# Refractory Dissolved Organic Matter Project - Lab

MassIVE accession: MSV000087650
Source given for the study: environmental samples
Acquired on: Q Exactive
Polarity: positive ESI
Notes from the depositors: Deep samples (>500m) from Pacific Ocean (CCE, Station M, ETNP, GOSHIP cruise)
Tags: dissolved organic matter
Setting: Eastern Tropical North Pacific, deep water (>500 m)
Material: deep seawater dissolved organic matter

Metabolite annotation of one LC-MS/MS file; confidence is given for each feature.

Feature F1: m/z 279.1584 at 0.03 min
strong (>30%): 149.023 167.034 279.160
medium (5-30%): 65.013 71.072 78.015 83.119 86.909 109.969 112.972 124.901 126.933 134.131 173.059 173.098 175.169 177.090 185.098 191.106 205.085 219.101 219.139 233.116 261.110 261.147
Ion formula C16H23O4+; adduct and structure open. Class: Benzene and substituted derivatives. Confidence 0.98.
Peaks:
  m/z 279.160 C16H23O4+ (precursor)
  m/z 261.147 C16H21O3+ (loss of H2O)
  m/z 233.116 C14H17O3+ (loss of C2H6O)
  m/z 219.101 C13H15O3+ (loss of C3H8O)
  m/z 205.085 C12H13O3+ (loss of C4H10O)
  m/z 191.106 C12H15O2+ (loss of C4H8O2)
  m/z 177.090 C11H13O2+ (loss of C5H10O2)
  m/z 167.034 C8H7O4+ (loss of C8H16)
  m/z 149.023 C8H5O3+ (loss of C8H18O)
Possible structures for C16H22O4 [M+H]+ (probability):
  8% Dibutyl terephthalate, CCCCOC(=O)c1ccc(C(=O)OCCCC)cc1
  4% Octyl hydrogen phthalate, CCCCCCCCOC(=O)c1ccccc1C(=O)O
  88% not listed

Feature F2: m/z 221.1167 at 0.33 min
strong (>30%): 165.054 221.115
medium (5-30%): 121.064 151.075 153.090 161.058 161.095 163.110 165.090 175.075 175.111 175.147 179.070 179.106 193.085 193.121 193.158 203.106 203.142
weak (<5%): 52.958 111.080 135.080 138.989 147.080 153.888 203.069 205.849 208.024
Ion formula C13H17O3+; adduct and structure open. Confidence 1.00.
Peaks:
  m/z 221.115 C13H17O3+ (precursor)
  m/z 203.106 C13H15O2+ (loss of H2O)
  m/z 193.121 C12H17O2+ (loss of CO)
  m/z 193.085 C11H13O3+ (loss of C2H4)
  m/z 179.106 C11H15O2+ (loss of C2H2O)
  m/z 179.070 C10H11O3+ (loss of C3H6)
  m/z 175.111 C12H15O+ (loss of CH2O2)
  m/z 175.075 C11H11O2+ (loss of C2H6O)
  m/z 165.090 C10H13O2+ (loss of C3H4O)
  m/z 165.054 C9H9O3+ (loss of C4H8)
  m/z 163.110 C11H15O+ (loss of C2H2O2)
  m/z 161.095 C11H13O+ (loss of C2H4O2)
  m/z 161.058 C10H9O2+ (loss of C3H8O)
  m/z 153.090 C9H13O2+ (loss of C4H4O)
  m/z 151.075 C9H11O2+ (loss of C4H6O)
  m/z 147.080 C10H11O+ (loss of C3H6O2)
  m/z 135.080 C9H11O+ (loss of C4H6O2)
  m/z 121.064 C8H9O+ (loss of C5H8O2)
  m/z 111.080 C7H11O+ (loss of C6H6O2)

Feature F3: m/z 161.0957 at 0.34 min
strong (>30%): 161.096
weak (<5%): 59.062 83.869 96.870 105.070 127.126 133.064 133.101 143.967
Ion formula C11H13O+; adduct and structure open. Confidence 1.00.
Peaks:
  m/z 161.096 C11H13O+ (precursor)
  m/z 133.101 C10H13+ (loss of CO)
  m/z 133.064 C9H9O+ (loss of C2H4)
  m/z 105.070 C8H9+ (loss of C3H4O)
